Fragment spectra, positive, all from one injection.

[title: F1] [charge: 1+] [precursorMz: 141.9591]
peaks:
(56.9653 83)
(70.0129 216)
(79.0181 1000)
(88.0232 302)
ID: Unassigned. RT 103 s.

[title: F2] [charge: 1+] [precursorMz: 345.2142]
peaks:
(70.0655 109) = C4H8N+
(72.0811 337) = C4H10N+
(84.0810 83) = C5H10N+
(86.0966 1000) = C5H12N+
(87.0555 72) = C3H7N2O+
(141.1029 87) = C7H13N2O+
(143.1184 75) = C7H15N2O+
(157.0763 179) = C10H9N2+ (loss of C5H20N2O5)
(169.0974 72) = C8H13N2O2+ (loss of C7H16N2O3)
(183.1133 105) = C9H15N2O2+ (loss of C6H14N2O3)
(186.1244 255) = C8H16N3O2+ (loss of C7H13NO3)
(200.1402 213) = C9H18N3O2+ (loss of C6H11NO3)
(201.1242 166) = C9H17N2O3+ (loss of C6H12N2O2)
(203.0824 446)
(215.1031 73) = C9H15N2O4+ (loss of C6H14N2O)
(215.1393 67) = C10H19N2O3+ (loss of C5H10N2O2)
(228.1346 129) = C10H18N3O3+ (loss of C5H11NO2)
(232.1297 94) = C9H18N3O4+ (loss of C6H11NO)
ID: C15H29N4O5+; most likely C15H28N4O5 as [M+H]+. No structure assigned. (p = 0.99). RT 105 s.
Candidates for C15H28N4O5 [M+H]+, with the chance of each: Leu-Asn-Val, CC(C)CC(N)C(=O)NC(CC(N)=O)C(=O)NC(C(=O)O)C(C)C, p=11%; Ile-Asn-Val, CCC(C)C(N)C(=O)NC(CC(N)=O)C(=O)NC(C(=O)O)C(C)C, p=10%; something else, p=79%

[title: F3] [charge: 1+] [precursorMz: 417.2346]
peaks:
(70.0655 137) = C4H8N+
(72.0811 476) = C4H10N+
(74.0604 57) = C3H8NO+
(84.0810 63) = C5H10N+
(86.0966 1000) = C5H12N+
(87.1000 71)
(102.0552 82) = C4H8NO2+
(120.0812 55) = C8H10N+
(132.1025 114) = C6H14NO2+
(141.0665 72) = C6H9N2O2+
(143.1184 73) = C7H15N2O+
(159.0766 98) = C6H11N2O3+
(187.0720 136) = C7H11N2O4+
(201.1242 174) = C9H17N2O3+
(203.1395 55) = C9H19N2O3+
(215.1029 96) = C9H15N2O4+
(229.1188 101) = C10H17N2O4+ (loss of C8H16N2O3)
(231.1707 67) = C11H23N2O3+ (loss of C7H10N2O4)
ID: C18H33N4O7+; most likely C18H32N4O7 as [M+H]+. No structure assigned. (p = 0.98). RT 108 s.

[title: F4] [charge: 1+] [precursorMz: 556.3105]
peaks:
(70.0655 601) = C4H8N+
(72.0812 169) = C4H10N+
(86.0966 385) = C5H12N+
(133.0613 83) = C4H9N2O3+
(141.1027 61) = C7H13N2O+
(155.1181 49) = C8H15N2O+
(158.0925 46) = C6H12N3O2+
(183.1134 43) = C9H15N2O2+
(186.0880 47) = C7H12N3O3+
(200.1402 551) = C9H18N3O2+
(201.1439 68)
(213.0876 97) = C9H13N2O4+
(228.1346 345) = C10H18N3O3+
(230.1139 1000) = C9H16N3O4+
(231.1181 81)
(242.1500 81) = C11H20N3O3+
(327.2035 128) = C15H27N4O4+
(329.1821 53) = C14H25N4O5+
ID: C24H42N7O8+; most likely C24H41N7O8 as [M+H]+. No structure assigned. (p = 0.96). RT 108 s.
Candidates for C24H41N7O8 [M+H]+, with the chance of each: CCC(C)C(NC(=O)C(N)CC(N)=O)C(=O)NC(C(=O)N1CCCC1C(=O)NC(CC(N)=O)C(=O)O)C(C)C (in silico), p=12%; CC(C)CC(NC(=O)C(N)CC(N)=O)C(=O)NC(C(=O)N1CCCC1C(=O)NC(CC(N)=O)C(=O)O)C(C)C (in silico), p=3%; something else, p=85%

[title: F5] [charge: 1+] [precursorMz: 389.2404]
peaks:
(70.0655 284) = C4H8N+
(72.0811 921) = C4H10N+
(74.0604 97) = C3H8NO+
(84.0446 116) = C4H6NO+
(84.0810 175) = C5H10N+
(86.0966 1000) = C5H12N+
(116.0710 104) = C5H10NO2+
(120.0812 203) = C8H10N+
(129.1027 151) = C6H13N2O+
(136.0763 113) = C8H10NO+
(141.0665 93) = C6H9N2O2+
(149.0237 199) = C8H5O3+
(159.0766 111) = C6H11N2O3+
(175.1192 116) = C6H15N4O2+
(188.0715 176) = C11H10NO2+
(231.1707 130) = C11H23N2O3+ (loss of C6H10N2O3)
(234.1489 94) = C14H20NO2+ (loss of C3H13N3O4)
(355.2638 131)
ID: C17H33N4O6+; most likely C17H32N4O6 as [M+H]+. No structure assigned. (p = 0.93). RT 108 s.

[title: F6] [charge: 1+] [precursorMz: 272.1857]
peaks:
(58.0657 1000) = C3H8N+
(70.0655 58) = C4H8N+
(72.0811 95) = C4H10N+
(81.0701 92) = C6H9+ (loss of C8H17NO4)
(84.0810 136) = C5H10N+ (loss of C9H16O4)
(86.0966 302) = C5H12N+ (loss of C9H14O4)
(115.0393 53) = C5H7O3+ (loss of C9H19NO)
(120.0812 106) = C8H10N+ (loss of C6H16O4)
(123.1172 239) = C9H15+ (loss of C5H11NO4)
(129.1027 54)
(130.0868 44) = C6H12NO2+ (loss of C8H14O2)
(140.1440 90) = C9H18N+ (loss of C5H8O4)
(146.1180 49) = C7H16NO2+ (loss of C7H10O2)
(147.1132 57)
(157.1339 52)
(272.1860 840) = C14H26NO4+ precursor
ID: C14H26NO4+; most likely C14H25NO4 as [M+H]+. No structure assigned. (p = 0.95). RT 110 s.
Candidates for C14H25NO4 [M+H]+, with the chance of each: CC1(C)CC(OC(=O)CCCC(=O)O)CC(C)(C)N1, p=23%; COC(=O)CCC(=O)OC1CC(C)(C)NC(C)(C)C1, p=21%; something else, p=56%

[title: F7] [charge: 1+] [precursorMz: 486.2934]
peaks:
(70.0655 536) = C4H8N+
(72.0811 55) = C4H10N+
(86.0966 217) = C5H12N+
(157.0974 159) = C7H13N2O2+
(157.1338 86) = C8H17N2O+
(185.0927 184) = C8H13N2O3+
(185.1291 125) = C9H17N2O2+
(215.1394 1000) = C10H19N2O3+
(216.1429 108)
(284.1608 71) = C13H22N3O4+
(302.1714 207) = C13H24N3O5+ (loss of C9H16N2O2)
ID: C22H40N5O7+; most likely C22H39N5O7 as [M+H]+. No structure assigned. Class: Polypeptides. (p = 1.00). RT 116 s.
Candidates for C22H39N5O7 [M+H]+, with the chance of each: CC(C)CC(NC(=O)C(C)N)C(=O)NC(CO)C(=O)N1CCCC1C(=O)NC(C(=O)O)C(C)C (in silico), p=6%; CC(C)CC(N)C(=O)NC(C)C(=O)NC(CO)C(=O)N1CCCC1C(=O)NC(C(=O)O)C(C)C (in silico), p=6%; something else, p=88%

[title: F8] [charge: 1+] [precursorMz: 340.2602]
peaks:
(69.0703 77) = C5H9+
(70.0655 116) = C4H8N+
(72.0811 147) = C4H10N+
(86.0966 411) = C5H12N+
(96.0809 336) = C6H10N+
(110.0717 81) = C5H8N3+
(113.1077 153) = C6H13N2+
(114.0917 287) = C6H12NO+
(116.0710 123) = C5H10NO2+
(120.0812 104) = C8H10N+
(136.0762 66) = C8H10NO+
(209.1655 571) = C12H21N2O+ (loss of C6H13NO2)
(210.1685 64)
(226.1918 71) = C12H24N3O+ (loss of C6H10O2)
(227.1758 288) = C12H23N2O2+ (loss of C6H11NO)
(322.2494 1000) = C18H32N3O2+ (loss of H2O)
(323.2529 252)
(340.2599 864) = C18H34N3O3+ precursor
ID: Ion formula probably C18H34N3O3+. (p = 0.87). RT 116 s.
Candidates for C18H33N3O3 [M+H]+, with the chance of each: O=C1CCCCCNC(=O)CCCCCNC(=O)CCCCCN1, p=38%; something else, p=62%

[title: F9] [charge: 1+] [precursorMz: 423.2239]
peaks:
(70.0655 192) = C4H8N+
(72.0811 250) = C4H10N+
(84.0446 44) = C4H6NO+
(84.0809 66) = C5H10N+
(86.0966 371) = C5H12N+
(110.0715 61) = C5H8N3+
(120.0812 1000) = C8H10N+
(121.0845 79)
(129.1027 262) = C6H13N2O+
(132.1028 55) = C6H14NO2+
(136.0763 179) = C8H10NO+
(157.0973 57) = C7H13N2O2+
(247.1076 55) = C13H15N2O3+ (loss of C7H16N2O3)
(249.1238 92) = C13H17N2O3+ (loss of C7H14N2O3)
(267.1343 123) = C13H19N2O4+ (loss of C7H12N2O2)
ID: C20H31N4O6+; most likely C20H30N4O6 as [M+H]+. No structure assigned. (p = 0.98). RT 118 s.

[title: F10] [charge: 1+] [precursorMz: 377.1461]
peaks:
(57.0340 80) = C3H5O+
(69.0339 129) = C4H5O+
(70.0655 97)
(72.0811 125)
(81.0337 51) = C5H5O+
(86.0966 144)
(99.0443 99) = C5H7O2+
(104.0531 57)
(120.0812 76)
(172.0873 72) = C10H10N3+
(216.0772 51) = C11H10N3O2+ (loss of C6H11NO4)
(243.0880 1000) = C12H11N4O2+ (loss of C5H10O4)
(244.0918 128)
(359.1357 52) = C17H19N4O5+ (loss of H2O)
(377.1460 839) = C17H21N4O6+ precursor
ID: Level 3: C17H20N4O6 | [M+H]+ | Riboflavin or isomer | Cc1cc2nc3c(=O)[nH]c(=O)nc-3n(CC(O)C(O)C(O)CO)c2cc1C. Belongs to Organoheterocyclic compounds / Pteridines and derivatives. RT 120 s.

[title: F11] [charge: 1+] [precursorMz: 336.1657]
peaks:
(81.0701 157) = C6H9+
(85.0286 98) = C4H5O2+
(107.0858 147) = C8H11+
(113.0236 63) = C5H5O3+
(125.0966 1000) = C8H13O+
(126.0999 96)
(131.0344 45) = C5H7O4+
(141.0188 82) = C6H5O4+ (loss of C8H21NO4)
(143.1072 470) = C8H15O2+ (loss of C6H11NO6)
(159.0290 61) = C6H7O5+ (loss of C8H19NO3)
(319.1392 89) = C14H23O8+ (loss of NH3)
ID: C14H26NO8+; most likely C14H22O8 as [M+NH4]+. No structure assigned. (p = 0.97). RT 123 s.

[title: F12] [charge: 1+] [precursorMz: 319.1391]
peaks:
(73.0288 43) = C3H5O2+
(81.0701 287) = C6H9+
(85.0286 170) = C4H5O2+
(86.0966 51)
(104.0531 77)
(107.0858 237) = C8H11+
(113.0236 91) = C5H5O3+
(125.0966 1000) = C8H13O+ (loss of C6H10O7)
(126.0999 94)
(131.0344 82) = C5H7O4+ (loss of C9H16O4)
(141.0188 125) = C6H5O4+ (loss of C8H18O4)
(143.1072 206) = C8H15O2+ (loss of C6H8O6)
(159.0290 56) = C6H7O5+ (loss of C8H16O3)
ID: Composition C14H23O8+; not identified further. (p = 0.99). RT 123 s.

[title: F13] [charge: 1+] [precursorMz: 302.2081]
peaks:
(70.0655 143) = C4H8N+
(72.0812 67) = C4H10N+
(75.0556 95) = C2H7N2O+
(86.0966 1000) = C5H12N+
(87.0999 80)
(114.0553 94) = C5H8NO2+ (loss of C9H20N2O2)
(116.0710 115) = C5H10NO2+ (loss of C9H18N2O2)
(120.0812 97) = C8H10N+ (loss of C6H18N2O4)
(132.0814 98) = C9H10N+ (loss of C5H18N2O4)
(132.1025 173) = C6H14NO2+ (loss of C8H14N2O2)
(143.1184 795) = C7H15N2O+ (loss of C7H13NO3)
(144.0815 72) = C10H10N+ (loss of C4H18N2O4)
(144.1216 70)
(159.0919 470) = C10H11N2+ (loss of C4H17NO4)
(170.0604 113)
(171.1131 235) = C8H15N2O2+ (loss of C6H13NO2)
(189.1239 76) = C8H17N2O3+ (loss of C6H11NO)
(285.1239 227)
ID: C14H28N3O4+; most likely C14H27N3O4 as [M+H]+. No structure assigned. (p = 0.97). RT 126 s.
Candidates for C14H27N3O4 [M+H]+, with the chance of each: CC(C)CC(N)C(=O)NCC(=O)NC(CC(C)C)C(=O)O, p=13%; Leu-Gly-Ile, CCC(C)C(NC(=O)CNC(=O)C(N)CC(C)C)C(=O)O, p=8%; Ile-Gly-Leu, CCC(C)C(N)C(=O)NCC(=O)NC(CC(C)C)C(=O)O, p=7%; Ile-Gly-Ile, CCC(C)C(N)C(=O)NCC(=O)NC(C(=O)O)C(C)CC, p=5%; something else, p=67%

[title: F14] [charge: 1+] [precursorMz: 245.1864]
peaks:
(55.0548 59) = C4H7+ (loss of C8H18N2O3)
(72.0811 1000) = C4H10N+ (loss of C8H15NO3)
(86.0966 557) = C5H12N+ (loss of C7H13NO3)
(146.1181 683) = C7H16NO2+ (loss of C5H9NO)
(245.1866 64) = C12H25N2O3+ precursor
ID: C12H25N2O3+; most likely C12H24N2O3 as [M+H]+. No structure assigned. Class: Carboxylic acids and derivatives. (p = 1.00). RT 133 s.

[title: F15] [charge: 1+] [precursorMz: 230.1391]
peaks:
(72.0812 85) = C4H10N+ (loss of C7H10O4)
(76.0397 54) = C2H6NO2+ (loss of C9H14O2)
(81.0702 172) = C6H9+ (loss of C5H11NO4)
(86.0966 63) = C5H12N+ (loss of C6H8O4)
(99.0807 1000) = C6H11O+ (loss of C5H9NO3)
(100.0759 58) = C5H10NO+ (loss of C6H10O3)
(100.0840 53)
(109.1015 231) = C8H13+ (loss of C3H7NO4)
(156.0659 59) = C7H10NO3+ (loss of C4H10O)
(166.1230 48) = C10H16NO+ (loss of CH2O2 + H2O)
(173.1177 48) = C9H17O3+ (loss of C2H3NO)
(212.1288 97) = C11H18NO3+ (loss of H2O)
(230.1391 160) = C11H20NO4+ precursor
ID: Composition C11H20NO4+; not identified further. Class: Carboxylic acids and derivatives. (p = 1.00). RT 135 s.

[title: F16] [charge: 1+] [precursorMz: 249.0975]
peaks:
(81.0701 58) = C6H9+ (loss of C4H8O7)
(84.9599 148)
(86.0966 83)
(105.0186 82) = C3H5O4+ (loss of C7H12O3)
(111.0081 62) = C5H3O3+ (loss of C5H14O4)
(129.0188 116) = C5H5O4+ (loss of C5H12O3)
(133.0501 210) = C5H9O4+ (loss of C5H8O3)
(139.0032 543)
(143.9974 109)
(157.0134 450)
(157.0498 1000) = C7H9O4+ (loss of C3H8O3)
(158.0532 78)
(185.0452 412) = C8H9O5+ (loss of C2H8O2)
ID: C10H17O7+; most likely C10H16O7 as [M+H]+. No structure assigned. Class: Carboxylic acids and derivatives. (p = 0.98). RT 136 s.
Candidates for C10H16O7 [M+H]+, with the chance of each: 5-ethoxy-3-ethoxycarbonyl-3-hydroxy-5-oxopentanoic acid, CCOC(=O)CC(O)(CC(=O)O)C(=O)OCC, p=18%; CCOC(=O)CC(O)(CC(=O)OCC)C(=O)O, p=18%; 2-ethoxy-2-(2-ethoxy-2-oxoethyl)butanedioic acid, CCOC(=O)CC(CC(=O)O)(OCC)C(=O)O, p=6%; 3-ethoxy-3-ethoxycarbonylpentanedioic acid, CCOC(=O)C(CC(=O)O)(CC(=O)O)OCC, p=3%; something else, p=55%

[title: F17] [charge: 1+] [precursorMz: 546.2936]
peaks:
(70.0655 1000) = C4H8N+
(72.0812 146) = C4H10N+
(86.0966 369) = C5H12N+
(89.0599 90)
(120.0812 236) = C8H10N+
(136.0764 63) = C8H10NO+
(157.0974 112) = C7H13N2O2+
(183.1499 74) = C10H19N2O+
(185.0927 159) = C8H13N2O3+
(192.0791 46)
(201.1243 81) = C9H17N2O3+
(215.1394 589) = C10H19N2O3+
(217.1338 142) = C13H17N2O+
(245.1290 92) = C14H17N2O2+
(284.1612 62) = C13H22N3O4+
(302.1717 85) = C13H24N3O5+
(332.1610 75) = C17H22N3O4+
(546.2953 45) = C27H40N5O7+ precursor
ID: C27H40N5O7+; most likely C27H39N5O7 as [M+H]+. No structure assigned. (p = 0.97). RT 141 s.
Candidates for C27H39N5O7 [M+H]+, with the chance of each: CC(C)C(NC(=O)C1CCCN1C(=O)C(CO)NC(=O)C1CCCN1C(=O)C(N)Cc1ccccc1)C(=O)O (in silico), p=22%; something else, p=78%

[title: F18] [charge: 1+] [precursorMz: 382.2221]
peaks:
(56.0500 155)
(70.0655 162)
(72.0811 141)
(84.0810 135)
(86.0966 354)
(104.0530 293)
(120.0811 216)
(136.0763 157)
(187.1124 142) = C13H15O+ (loss of C7H17NO5)
(247.1482 227) = C19H19+ (loss of CH13NO6)
(265.1589 1000) = C19H21O+ (loss of CH11NO5)
(266.1622 255)
(283.1695 479) = C19H23O2+ (loss of CH9NO4)
(284.1727 113)
(311.1644 397) = C20H23O3+ (loss of H9NO3)
(329.1752 472) = C20H25O4+ (loss of 2 H2O + NH3)
(347.1858 734) = C20H27O5+ (loss of H2O + NH3)
(348.1884 188)
ID: Composition C20H32NO6+; not identified further. (p = 0.91). RT 142 s.

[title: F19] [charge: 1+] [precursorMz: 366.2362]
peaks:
(70.0655 131) = C4H8N+
(72.0811 147) = C4H10N+
(86.0966 448) = C5H12N+
(107.0858 57) = C8H11+
(120.0811 208) = C8H10N+
(129.1027 52) = C6H13N2O+
(140.0688 63) = C5H11NNaO2+
(154.0842 143) = C6H13NNaO2+
(164.0699 91)
(173.1286 150) = C8H17N2O2+ (loss of C9H16NNaO2)
(182.0819 124) = C9H12NO3+ (loss of C8H21N2NaO)
(207.1135 60)
(223.1696 94) = C14H23O2+ (loss of C3H10N3NaO2)
(253.1524 421) = C11H22N2NaO3+ (loss of C6H11NO)
(254.1559 56)
(267.1677 132) = C12H24N2NaO3+ (loss of C5H9NO)
(348.1850 72)
(366.2367 1000) = C17H33N3NaO4+ precursor
ID: C17H33N3NaO4+; most likely C17H33N3O4 as [M+Na]+. No structure assigned. Class: Polypeptides. (p = 0.91). RT 142 s.

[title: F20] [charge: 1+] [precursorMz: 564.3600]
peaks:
(70.0655 208)
(72.0811 68)
(84.0810 41)
(86.0966 249)
(87.0442 95) = C4H7O2+
(89.0599 1000) = C4H9O2+
(104.0531 43)
(110.0716 65)
(120.0812 85)
(131.0708 42) = C6H11O3+
(133.0865 536) = C6H13O3+
(134.0898 41)
(136.0763 74)
(143.1184 78)
(173.1290 48)
(177.1126 130) = C8H17O4+
(201.1247 53)
ID: Composition C24H54NO13+; not identified further. Class: Organooxygen compounds. (p = 1.00). RT 142 s.

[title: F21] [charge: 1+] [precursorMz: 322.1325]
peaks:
(70.0655 97) = C4H8N+
(81.0701 65) = C6H9+
(86.0966 148) = C5H12N+
(93.0700 78) = C7H9+
(107.0858 172) = C8H11+
(109.1015 47) = C8H13+
(123.0808 49) = C8H11O+ (loss of C5H13NO5S)
(123.1173 67) = C9H15+ (loss of C4H9NO6S)
(124.0763 63) = C7H10NO+ (loss of C6H14O5S)
(126.0224 276) = C2H8NO3S+ (loss of C11H16O3)
(133.1017 152) = C10H13+ (loss of C3H11NO6S)
(151.1121 949) = C10H15O+ (loss of C3H9NO5S)
(152.1154 97)
(164.0708 209) = C9H10NO2+ (loss of C4H14O4S)
(179.1072 1000) = C11H15O2+ (loss of C2H9NO4S)
(180.1106 123)
(182.0818 179) = C9H12NO3+ (loss of C4H12O3S)
(304.1217 150) = C13H22NO5S+ (loss of H2O)
ID: Ion formula probably C13H24NO6S+. (p = 0.73). RT 145 s.

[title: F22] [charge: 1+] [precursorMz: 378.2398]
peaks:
(70.0656 68) = C4H8N+
(72.0811 328) = C4H10N+
(86.0966 1000) = C5H12N+
(87.0999 59)
(120.0812 784) = C8H10N+
(121.0845 60)
(176.1075 89) = C11H14NO+
(185.1655 383) = C10H21N2O+ (loss of C10H11NO3)
(186.1689 48)
(213.1605 137) = C11H21N2O2+ (loss of C9H11NO2)
(219.1496 60) = C13H19N2O+ (loss of C7H13NO3)
(221.1284 62) = C12H17N2O2+ (loss of C8H15NO2)
(233.1651 343) = C14H21N2O+ (loss of C6H11NO3)
(234.1687 67)
(261.1600 90) = C15H21N2O2+ (loss of C5H11NO2)
ID: C20H32N3O4+; most likely C20H31N3O4 as [M+H]+. No structure assigned. (p = 0.99). RT 152 s.
Candidates for C20H31N3O4 [M+H]+, with the chance of each: Ile-Phe-Val, CCC(C)C(N)C(=O)NC(Cc1ccccc1)C(=O)NC(C(=O)O)C(C)C, p=23%; Leu-Phe-Val, CC(C)CC(N)C(=O)NC(Cc1ccccc1)C(=O)NC(C(=O)O)C(C)C, p=5%; Leu-Val-Phe, CC(C)CC(N)C(=O)NC(C(=O)NC(Cc1ccccc1)C(=O)O)C(C)C, p=4%; something else, p=68%

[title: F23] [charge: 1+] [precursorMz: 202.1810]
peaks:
(57.0704 262) = C4H9+ (loss of C7H15NO2)
(71.0859 313) = C5H11+ (loss of C6H13NO2)
(72.0447 55) = C3H6NO+ (loss of C8H18O)
(90.0551 366) = C3H8NO2+ (loss of C8H16)
(126.0555 22)
(142.1595 481) = C9H20N+ (loss of C2H4O2)
(143.1628 47)
(202.1810 1000) = C11H24NO2+ precursor
ID: C11H24NO2+; most likely C11H23NO2 as [M+H]+. No structure assigned. Class: Carboxylic acids and derivatives. (p = 0.99). RT 159 s.

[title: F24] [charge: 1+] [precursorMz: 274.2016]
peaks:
(57.0704 131) = C4H9+
(71.0859 143) = C5H11+
(84.0446 70) = C4H6NO+ (loss of C10H22O3)
(102.0552 352) = C4H8NO2+ (loss of C10H20O2)
(116.0710 619) = C5H10NO2+ (loss of C9H18O2)
(117.0744 34)
(162.0763 127) = C6H12NO4+ (loss of C8H16)
(214.1808 795) = C12H24NO2+ (loss of C2H4O2)
(215.1839 117)
(274.2016 1000) = C14H28NO4+ precursor
ID: C14H28NO4+; most likely C14H27NO4 as [M+H]+. No structure assigned. Class: Carboxylic acids and derivatives. (p = 0.89). RT 161 s.

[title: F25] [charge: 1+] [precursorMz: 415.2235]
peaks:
(70.0655 143) = C4H8N+
(72.0811 1000) = C4H10N+
(86.0966 610) = C5H12N+
(107.0494 266) = C7H7O+
(127.0870 144) = C6H11N2O+
(137.0603 443) = C8H9O2+
(149.0601 122) = C9H9O2+
(159.0920 109) = C10H11N2+
(179.0707 117) = C10H11O3+
(220.1336 966) = C13H18NO2+ (loss of C10H13NO3)
(221.1369 175)
(237.1601 678) = C13H21N2O2+ (loss of C10H10O3)
(238.1639 99)
(250.1441 764) = C14H20NO3+ (loss of C9H11NO2)
(251.1473 128)
(267.1707 564) = C14H23N2O3+ (loss of C9H8O2)
(268.1743 108)
(415.2230 333) = C23H31N2O5+ precursor
ID: C23H31N2O5+; most likely C23H30N2O5 as [M+H]+. No structure assigned. Class: Phenols. (p = 0.98). RT 164 s.
Candidates for C23H30N2O5 [M+H]+, with the chance of each: COc1cc(CCC(=O)NCCCCNC(=O)CCc2ccc(O)cc2)ccc1O (in silico), p=21%; something else, p=79%

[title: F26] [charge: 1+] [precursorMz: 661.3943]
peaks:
(70.0655 563) = C4H8N+
(72.0811 269) = C4H10N+
(86.0966 406) = C5H12N+
(120.0812 507) = C8H10N+
(157.0973 132) = C7H13N2O2+
(185.0927 132) = C8H13N2O3+
(187.1084 121) = C8H15N2O3+
(215.1394 1000) = C10H19N2O3+
(216.1430 117)
(233.1652 422) = C14H21N2O+
(234.1685 59)
(261.1601 323) = C15H21N2O2+
(262.1641 46)
(302.1714 277) = C13H24N3O5+
(360.2285 58) = C20H30N3O3+
(447.2608 57) = C23H35N4O5+
ID: C33H53N6O8+; most likely C33H52N6O8 as [M+H]+. No structure assigned. Class: Polypeptides. (p = 0.99). RT 166 s.
Candidates for C33H52N6O8 [M+H]+, with the chance of each: CC(C)CC(NC(=O)C(N)Cc1ccccc1)C(=O)NC(C(=O)NC(CO)C(=O)N1CCCC1C(=O)NC(C(=O)O)C(C)C)C(C)C (in silico), p=14%; something else, p=86%

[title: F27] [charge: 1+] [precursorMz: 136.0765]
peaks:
(71.0294 372)
(72.0283 247)
(81.0702 145) = C6H9+ (loss of C2HNO)
(83.0378 110)
(87.0043 126)
(91.0544 965) = C7H7+ (loss of CH3NO)
(93.0700 98) = C7H9+ (loss of HNCO)
(94.0121 229)
(94.0653 232) = C6H8N+ (loss of C2H2O)
(95.0858 136)
(96.0445 147) = C5H6NO+ (loss of C3H4)
(109.0764 140)
(110.0604 173) = C6H8NO+ (loss of C2H2)
(113.9641 137)
(118.0655 388) = C8H8N+ (loss of H2O)
(119.0496 100) = C8H7O+ (loss of NH3)
(120.0448 172) = C7H6NO+ (loss of CH4)
(136.0763 1000) = C8H10NO+ precursor
ID: Composition C8H10NO+; not identified further. (p = 0.94). RT 166 s.

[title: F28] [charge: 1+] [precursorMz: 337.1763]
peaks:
(124.0762 173) = C7H10NO+
(136.0763 84) = C8H10NO+
(164.0708 1000) = C9H10NO2+ (loss of C8H15NO3)
(165.0743 100)
(182.0819 811) = C9H12NO3+ (loss of C8H13NO2)
(183.0852 82)
ID: Composition C17H25N2O5+; not identified further. Another ion of the same compound would help confirm this. (p = 0.94). RT 167 s.

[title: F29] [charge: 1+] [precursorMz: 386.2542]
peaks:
(86.0966 564)
(107.0858 214) = C8H11+
(121.1017 214) = C9H13+
(134.0970 363)
(180.1025 564) = C10H14NO2+
(195.1179 213) = C15H15+ (loss of C5H21NO6)
(209.1180 301) = C12H17O3+ (loss of C8H19NO3)
(241.1954 255) = C18H25+ (loss of C2H11NO6)
(251.1799 1000) = C19H23+ (loss of CH13NO6)
(252.1833 302)
(269.1905 702) = C19H25O+ (loss of CH11NO5)
(275.1648 279) = C17H23O3+ (loss of C3H13NO3)
(287.2013 573) = C19H27O2+ (loss of CH9NO4)
(297.1855 934) = C20H25O2+ (loss of H11NO4)
(298.1883 224)
(315.1959 792) = C20H27O3+ (loss of H9NO3)
(316.1924 261) = C19H26NO3+ (loss of CH10O3)
(333.2062 268) = C20H29O4+ (loss of 2 H2O + NH3)
ID: Composition C20H36NO6+; not identified further. (p = 0.97). RT 168 s.

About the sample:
Organism: Mus musculus
Instrument: Q Exactive
Preparation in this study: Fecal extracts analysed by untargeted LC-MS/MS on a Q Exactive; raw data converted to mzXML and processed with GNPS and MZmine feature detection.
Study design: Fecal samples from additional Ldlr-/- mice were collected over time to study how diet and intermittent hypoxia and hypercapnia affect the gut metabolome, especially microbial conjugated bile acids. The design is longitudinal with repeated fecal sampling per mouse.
Sample metadata: material: feces
Title: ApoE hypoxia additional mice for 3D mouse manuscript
